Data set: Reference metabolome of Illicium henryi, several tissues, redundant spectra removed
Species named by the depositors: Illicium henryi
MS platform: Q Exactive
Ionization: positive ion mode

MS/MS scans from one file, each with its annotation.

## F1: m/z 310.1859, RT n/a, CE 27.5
[95.0858/1.000 (C7H11+)|67.0549/0.216 (C5H7+)|113.0962/0.149 (C7H13O+ loss of C6H15NO6)|85.0289/0.070 (C4H5O2+)|93.0702/0.053 (C7H9+)|69.0705/0.047 (C5H9+)|55.0550/0.037]
C13H28NO7+; most likely C13H24O7 as [M+NH4]+. No structure assigned.

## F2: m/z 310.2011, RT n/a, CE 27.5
[142.0862/1.000 (C7H12NO2+ loss of C10H16O2)|310.2006/0.201 (C17H28NO4+ precursor)|72.0814/0.184 (C4H10N+)|60.0451/0.157 (C2H6NO+)|55.0551/0.101 (C4H7+)|101.0600/0.075 (C5H9O2+)|73.0654/0.069 (C4H9O+)|83.0497/0.069 (C5H7O+)|58.0659/0.059 (C3H8N+)|114.0914/0.053 (C6H12NO+ loss of C11H16O3)|100.0760/0.042 (C5H10NO+)]
Ion formula C17H28NO4+; adduct and structure open.

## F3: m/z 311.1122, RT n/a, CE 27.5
[161.0958/1.000 (C11H13O+ loss of C4H6O6)|157.1010/0.732 (C12H13+ loss of C3H6O7)|175.1116/0.576 (C12H15O+ loss of C3H4O6)|142.0777/0.557 (C11H10+•)|105.0701/0.526 (C8H9+)|131.0855/0.522 (C10H11+ loss of C5H8O7)|205.0856/0.444 (C12H13O3+ loss of C3H6O4)|247.0960/0.399 (C14H15O4+ loss of CH2O2 + H2O)|173.0957/0.380 (C12H13O+ loss of C3H6O6)|133.1009/0.376 (C10H13+ loss of C5H6O7)|275.0903/0.324|159.0804/0.296 (C11H11O+ loss of C4H8O6)|249.1119/0.295 (C14H17O4+ loss of CH2O3)|185.0957/0.292 (C13H13O+ loss of C2H6O6)]
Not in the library, but it fragments like Pentalenolactone O (CC1=CC23C(COC(=O)C2(O)CO)C(C(=O)O)=CC3C1C) offset by +15.9949 = +O. (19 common, 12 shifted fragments) Likely C15H18O7, observed as [M+H]+. Treat the relationship as a lead only.
